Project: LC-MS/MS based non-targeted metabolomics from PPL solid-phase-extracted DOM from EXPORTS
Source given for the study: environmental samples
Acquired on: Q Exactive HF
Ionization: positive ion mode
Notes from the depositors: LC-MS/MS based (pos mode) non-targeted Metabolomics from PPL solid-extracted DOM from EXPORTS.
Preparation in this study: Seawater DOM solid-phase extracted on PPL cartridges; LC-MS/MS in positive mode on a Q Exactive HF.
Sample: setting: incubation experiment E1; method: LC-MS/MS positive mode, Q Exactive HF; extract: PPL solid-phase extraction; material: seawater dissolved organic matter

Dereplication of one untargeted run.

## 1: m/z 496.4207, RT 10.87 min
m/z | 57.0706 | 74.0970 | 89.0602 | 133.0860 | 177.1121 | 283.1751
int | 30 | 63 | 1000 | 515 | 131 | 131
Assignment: C26H58NO7+; most likely C26H54O7 as [M+NH4]+. No structure assigned.
Chance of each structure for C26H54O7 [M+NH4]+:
- 3,6,9,12,15,18-Hexaoxadotriacontan-1-ol, CCCCCCCCCCCCCCOCCOCCOCCOCCOCCOCCO 0.30
- CCCCCCCCCCCCC(C)OCCOCCOCCOCCOCCOCCO (in silico) 0.07
- not listed 0.63
Peaks:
- 283.1751: C12H27O7+

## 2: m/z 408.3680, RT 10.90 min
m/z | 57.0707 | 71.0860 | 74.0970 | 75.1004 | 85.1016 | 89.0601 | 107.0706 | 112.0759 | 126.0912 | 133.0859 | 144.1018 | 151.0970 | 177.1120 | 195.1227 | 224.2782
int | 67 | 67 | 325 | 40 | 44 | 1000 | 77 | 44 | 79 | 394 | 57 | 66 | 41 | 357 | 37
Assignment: Ion formula C22H50NO5+; adduct and structure open.
Peaks:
- 57.0707: C4H9+
- 71.0860: C5H11+
- 85.1016: C6H13+
- 107.0706: C4H11O3+
- 151.0970: C6H15O4+
- 195.1227: C8H19O5+

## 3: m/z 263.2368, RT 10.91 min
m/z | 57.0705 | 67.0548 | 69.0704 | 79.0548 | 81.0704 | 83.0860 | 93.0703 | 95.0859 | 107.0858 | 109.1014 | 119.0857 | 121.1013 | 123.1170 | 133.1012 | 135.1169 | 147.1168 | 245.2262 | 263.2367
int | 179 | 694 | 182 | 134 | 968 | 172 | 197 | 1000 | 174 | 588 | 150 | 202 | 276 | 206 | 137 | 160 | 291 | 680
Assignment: Ion formula C18H31O+; adduct and structure open. Class: Fatty Acyls.
Peaks:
- 57.0705: C4H9+
- 67.0548: C5H7+
- 69.0704: C5H9+
- 79.0548: C6H7+
- 81.0704: C6H9+
- 83.0860: C6H11+
- 93.0703: C7H9+
- 95.0859: C7H11+
- 107.0858: C8H11+
- 109.1014: C8H13+
- 119.0857: C9H11+
- 121.1013: C9H13+
- 123.1170: C9H15+
- 133.1012: C10H13+
- 135.1169: C10H15+
- 147.1168: C11H15+
- 245.2262: C18H29+ (loss of H2O)
- 263.2367: C18H31O+ (precursor)

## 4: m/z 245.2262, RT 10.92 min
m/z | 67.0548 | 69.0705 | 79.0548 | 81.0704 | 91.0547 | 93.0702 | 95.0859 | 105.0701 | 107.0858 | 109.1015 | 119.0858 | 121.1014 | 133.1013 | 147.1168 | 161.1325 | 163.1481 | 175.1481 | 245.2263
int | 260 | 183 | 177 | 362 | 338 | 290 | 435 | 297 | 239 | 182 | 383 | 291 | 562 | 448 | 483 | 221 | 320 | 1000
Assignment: Ion formula C18H29+; adduct and structure open.
Peaks:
- 67.0548: C5H7+
- 69.0705: C5H9+
- 79.0548: C6H7+
- 81.0704: C6H9+
- 91.0547: C7H7+
- 93.0702: C7H9+
- 95.0859: C7H11+
- 105.0701: C8H9+
- 107.0858: C8H11+
- 109.1015: C8H13+
- 119.0858: C9H11+
- 121.1014: C9H13+
- 133.1013: C10H13+
- 147.1168: C11H15+ (loss of C7H14)
- 161.1325: C12H17+ (loss of C6H12)
- 163.1481: C12H19+ (loss of C6H10)
- 175.1481: C13H19+ (loss of C5H10)
- 245.2263: C18H29+ (precursor)

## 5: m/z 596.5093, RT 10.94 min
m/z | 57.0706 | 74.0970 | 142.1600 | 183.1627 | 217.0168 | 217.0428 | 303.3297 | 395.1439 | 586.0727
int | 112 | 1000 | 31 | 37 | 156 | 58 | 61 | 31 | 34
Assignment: No annotation.

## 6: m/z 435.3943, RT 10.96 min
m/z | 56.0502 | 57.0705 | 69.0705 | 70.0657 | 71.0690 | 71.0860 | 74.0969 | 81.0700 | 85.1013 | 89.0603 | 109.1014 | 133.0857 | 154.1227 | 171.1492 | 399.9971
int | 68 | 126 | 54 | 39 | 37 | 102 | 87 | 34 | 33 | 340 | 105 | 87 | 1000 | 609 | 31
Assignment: Ion formula C27H51N2O2+; adduct and structure open.
Peaks:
- 56.0502: C3H6N+
- 57.0705: C4H9+
- 69.0705: C5H9+
- 71.0860: C5H11+
- 74.0969: C4H12N+
- 109.1014: C8H13+
- 154.1227: C9H16NO+
- 171.1492: C9H19N2O+

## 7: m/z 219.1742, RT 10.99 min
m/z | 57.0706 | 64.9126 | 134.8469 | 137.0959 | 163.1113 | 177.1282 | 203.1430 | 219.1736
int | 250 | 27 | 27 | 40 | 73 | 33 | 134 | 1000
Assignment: C15H23O+; most likely C15H22O as [M+H]+. No structure assigned.
Chance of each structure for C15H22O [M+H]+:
- 3,5-Di-tert-butylbenzaldehyde, CC(C)(C)c1cc(C=O)cc(C(C)(C)C)c1 0.13
- not listed 0.87
Peaks:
- 57.0706: C4H9+
- 137.0959: C9H13O+ (loss of C6H10)
- 163.1113: C11H15O+ (loss of C4H8)
- 177.1282: C12H17O+ (loss of C3H6)
- 203.1430: C14H19O+ (loss of CH4)
- 219.1736: C15H23O+ (precursor)

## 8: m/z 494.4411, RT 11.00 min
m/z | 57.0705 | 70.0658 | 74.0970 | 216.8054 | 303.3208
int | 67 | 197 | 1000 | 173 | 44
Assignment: Not annotated.

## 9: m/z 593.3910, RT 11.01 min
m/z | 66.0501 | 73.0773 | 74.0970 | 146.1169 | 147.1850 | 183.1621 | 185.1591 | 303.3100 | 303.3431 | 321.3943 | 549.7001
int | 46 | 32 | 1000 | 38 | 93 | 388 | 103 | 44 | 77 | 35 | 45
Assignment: No annotation.

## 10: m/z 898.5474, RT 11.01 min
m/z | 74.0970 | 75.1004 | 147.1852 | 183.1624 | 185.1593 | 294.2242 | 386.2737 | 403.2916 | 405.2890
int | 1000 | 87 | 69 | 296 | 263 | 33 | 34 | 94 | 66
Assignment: Not annotated.

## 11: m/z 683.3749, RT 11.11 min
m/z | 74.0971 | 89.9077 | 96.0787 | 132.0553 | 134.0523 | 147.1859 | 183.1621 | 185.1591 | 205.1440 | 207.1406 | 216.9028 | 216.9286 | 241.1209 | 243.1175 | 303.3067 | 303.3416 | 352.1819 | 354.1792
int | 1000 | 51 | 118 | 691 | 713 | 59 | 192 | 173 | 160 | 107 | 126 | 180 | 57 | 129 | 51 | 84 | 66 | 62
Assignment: Not annotated.

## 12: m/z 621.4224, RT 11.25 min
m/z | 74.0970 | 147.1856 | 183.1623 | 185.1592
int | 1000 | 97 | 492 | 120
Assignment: No annotation.

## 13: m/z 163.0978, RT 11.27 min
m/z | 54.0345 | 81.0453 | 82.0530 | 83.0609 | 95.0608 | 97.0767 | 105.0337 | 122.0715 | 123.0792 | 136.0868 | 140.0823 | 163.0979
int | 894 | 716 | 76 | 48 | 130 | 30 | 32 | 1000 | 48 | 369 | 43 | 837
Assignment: Ion formula C8H11N4+; adduct and structure open.
Peaks:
- 54.0345: C3H4N+
- 81.0453: C4H5N2+ (loss of C4H6N2)
- 83.0609: C4H7N2+ (loss of C4H4N2)
- 95.0608: C5H7N2+ (loss of C3H4N2)
- 122.0715: C6H8N3+ (loss of C2H3N)
- 136.0868: C7H10N3+ (loss of HCN)
- 163.0979: C8H11N4+ (precursor)

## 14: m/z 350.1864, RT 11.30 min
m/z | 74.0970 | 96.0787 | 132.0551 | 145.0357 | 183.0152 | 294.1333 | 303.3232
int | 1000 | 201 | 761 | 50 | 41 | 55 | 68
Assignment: Not annotated.

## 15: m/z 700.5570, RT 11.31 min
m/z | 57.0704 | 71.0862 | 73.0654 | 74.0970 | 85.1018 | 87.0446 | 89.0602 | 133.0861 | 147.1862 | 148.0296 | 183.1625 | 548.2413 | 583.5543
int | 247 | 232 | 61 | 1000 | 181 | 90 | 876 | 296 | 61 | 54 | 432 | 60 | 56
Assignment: Ion formula C36H78NO11+; adduct and structure open.
Peaks:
- 57.0704: C4H9+
- 71.0862: C5H11+
- 73.0654: C4H9O+
- 85.1018: C6H13+
- 87.0446: C4H7O2+
- 89.0602: C4H9O2+
- 133.0861: C6H13O3+

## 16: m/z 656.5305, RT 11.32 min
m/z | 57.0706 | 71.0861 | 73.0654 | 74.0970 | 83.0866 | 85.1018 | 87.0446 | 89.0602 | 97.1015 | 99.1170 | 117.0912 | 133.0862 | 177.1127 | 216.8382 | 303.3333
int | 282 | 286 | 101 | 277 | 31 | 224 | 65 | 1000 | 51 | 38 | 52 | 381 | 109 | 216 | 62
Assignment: Ion formula C34H74NO10+; adduct and structure open.
Peaks:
- 57.0706: C4H9+
- 71.0861: C5H11+
- 73.0654: C4H9O+
- 85.1018: C6H13+
- 87.0446: C4H7O2+
- 97.1015: C7H13+
- 117.0912: C6H13O2+

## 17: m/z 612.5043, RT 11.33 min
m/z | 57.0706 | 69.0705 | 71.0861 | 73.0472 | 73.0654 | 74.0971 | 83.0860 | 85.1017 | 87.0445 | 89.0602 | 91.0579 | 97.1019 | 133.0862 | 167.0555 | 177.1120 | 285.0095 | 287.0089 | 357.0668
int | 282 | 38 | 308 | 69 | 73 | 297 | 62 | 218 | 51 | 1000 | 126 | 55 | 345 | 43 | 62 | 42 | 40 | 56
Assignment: Ion formula C32H70NO9+; adduct and structure open.
Peaks:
- 57.0706: C4H9+
- 71.0861: C5H11+
- 73.0654: C4H9O+
- 83.0860: C6H11+
- 85.1017: C6H13+
- 87.0445: C4H7O2+
- 97.1019: C7H13+
- 167.0555: C5H11O6+

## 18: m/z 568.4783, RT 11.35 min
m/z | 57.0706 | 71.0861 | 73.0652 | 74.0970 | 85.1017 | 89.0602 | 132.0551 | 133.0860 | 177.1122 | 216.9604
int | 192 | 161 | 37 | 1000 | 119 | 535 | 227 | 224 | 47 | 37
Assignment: Ion formula C30H66NO8+; adduct and structure open.
Peaks:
- 57.0706: C4H9+
- 71.0861: C5H11+
- 85.1017: C6H13+

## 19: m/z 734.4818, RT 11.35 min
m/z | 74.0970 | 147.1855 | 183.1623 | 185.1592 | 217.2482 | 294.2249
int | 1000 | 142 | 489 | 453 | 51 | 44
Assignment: No annotation.

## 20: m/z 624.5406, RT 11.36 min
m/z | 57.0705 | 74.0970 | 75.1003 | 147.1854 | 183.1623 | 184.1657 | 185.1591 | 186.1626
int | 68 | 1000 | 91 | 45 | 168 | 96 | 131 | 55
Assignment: Not annotated.

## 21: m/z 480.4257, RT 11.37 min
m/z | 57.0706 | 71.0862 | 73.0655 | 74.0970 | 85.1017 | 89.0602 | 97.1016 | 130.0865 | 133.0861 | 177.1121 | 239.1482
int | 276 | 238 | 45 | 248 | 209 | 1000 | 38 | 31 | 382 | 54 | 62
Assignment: Ion formula C26H58NO6+; adduct and structure open.
Peaks:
- 57.0706: C4H9+
- 71.0862: C5H11+
- 73.0655: C4H9O+
- 85.1017: C6H13+

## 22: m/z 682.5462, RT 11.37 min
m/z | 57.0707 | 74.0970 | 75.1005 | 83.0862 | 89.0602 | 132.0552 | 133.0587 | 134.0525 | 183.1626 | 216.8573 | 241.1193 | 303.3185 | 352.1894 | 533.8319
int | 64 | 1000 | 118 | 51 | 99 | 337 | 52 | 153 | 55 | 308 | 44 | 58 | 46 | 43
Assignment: Ion formula C36H76NO10+; adduct and structure open. Another ion of the same compound would help confirm this.
Peaks:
- 57.0707: C4H9+
- 74.0970: C4H12N+
- 83.0862: C6H11+

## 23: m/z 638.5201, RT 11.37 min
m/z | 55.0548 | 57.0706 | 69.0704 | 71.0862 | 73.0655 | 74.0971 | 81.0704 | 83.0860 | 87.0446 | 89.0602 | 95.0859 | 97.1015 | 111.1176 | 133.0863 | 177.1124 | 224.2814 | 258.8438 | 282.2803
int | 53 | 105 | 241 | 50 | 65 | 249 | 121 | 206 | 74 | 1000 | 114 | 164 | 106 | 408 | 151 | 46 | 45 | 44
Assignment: Ion formula C34H72NO9+; adduct and structure open. Class: Organooxygen compounds.
Peaks:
- 55.0548: C4H7+
- 57.0706: C4H9+
- 69.0704: C5H9+
- 71.0862: C5H11+
- 73.0655: C4H9O+
- 81.0704: C6H9+
- 83.0860: C6H11+
- 87.0446: C4H7O2+
- 95.0859: C7H11+
- 97.1015: C7H13+
- 111.1176: C8H15+
- 282.2803: C18H36NO+

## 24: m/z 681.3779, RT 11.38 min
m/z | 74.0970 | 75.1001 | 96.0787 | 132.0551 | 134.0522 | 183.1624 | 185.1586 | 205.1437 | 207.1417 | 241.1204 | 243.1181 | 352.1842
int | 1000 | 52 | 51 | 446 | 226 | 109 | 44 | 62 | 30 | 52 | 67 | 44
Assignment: Unassigned.

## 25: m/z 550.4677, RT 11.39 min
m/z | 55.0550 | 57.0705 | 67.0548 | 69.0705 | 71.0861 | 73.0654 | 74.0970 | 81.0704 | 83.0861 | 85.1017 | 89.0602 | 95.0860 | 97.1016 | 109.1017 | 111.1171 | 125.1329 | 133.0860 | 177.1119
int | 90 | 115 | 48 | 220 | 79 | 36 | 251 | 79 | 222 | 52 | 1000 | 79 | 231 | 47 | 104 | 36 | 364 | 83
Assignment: Ion formula C30H64NO7+; adduct and structure open.
Peaks:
- 55.0550: C4H7+
- 57.0705: C4H9+
- 67.0548: C5H7+
- 69.0705: C5H9+
- 71.0861: C5H11+
- 81.0704: C6H9+
- 83.0861: C6H11+
- 85.1017: C6H13+
- 95.0860: C7H11+
- 97.1016: C7H13+
- 109.1017: C8H13+
- 111.1171: C8H15+

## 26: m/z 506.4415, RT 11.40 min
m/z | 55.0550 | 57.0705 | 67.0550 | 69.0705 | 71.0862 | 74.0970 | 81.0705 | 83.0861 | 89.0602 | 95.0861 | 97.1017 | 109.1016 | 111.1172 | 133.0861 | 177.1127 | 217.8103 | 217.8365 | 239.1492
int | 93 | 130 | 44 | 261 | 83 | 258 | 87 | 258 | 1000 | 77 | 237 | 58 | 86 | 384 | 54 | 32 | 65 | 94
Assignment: Ion formula C28H60NO6+; adduct and structure open.
Peaks:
- 55.0550: C4H7+
- 57.0705: C4H9+
- 67.0550: C5H7+
- 69.0705: C5H9+
- 71.0862: C5H11+
- 81.0705: C6H9+
- 83.0861: C6H11+
- 95.0861: C7H11+
- 97.1017: C7H13+
- 109.1016: C8H13+
- 111.1172: C8H15+
- 239.1492: C10H23O6+

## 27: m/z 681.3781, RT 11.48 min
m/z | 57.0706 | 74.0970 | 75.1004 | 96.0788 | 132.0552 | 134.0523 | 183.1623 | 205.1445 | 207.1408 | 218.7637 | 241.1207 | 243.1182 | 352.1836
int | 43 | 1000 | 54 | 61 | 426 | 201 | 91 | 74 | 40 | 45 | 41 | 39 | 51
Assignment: Unassigned.

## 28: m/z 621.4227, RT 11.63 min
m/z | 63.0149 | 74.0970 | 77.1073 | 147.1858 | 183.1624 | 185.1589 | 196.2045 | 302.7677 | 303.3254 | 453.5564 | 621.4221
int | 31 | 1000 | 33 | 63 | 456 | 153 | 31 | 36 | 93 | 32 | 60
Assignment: Unknown.

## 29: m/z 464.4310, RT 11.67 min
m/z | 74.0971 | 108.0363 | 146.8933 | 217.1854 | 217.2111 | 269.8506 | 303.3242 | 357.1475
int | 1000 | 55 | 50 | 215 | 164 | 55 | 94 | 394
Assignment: No annotation.
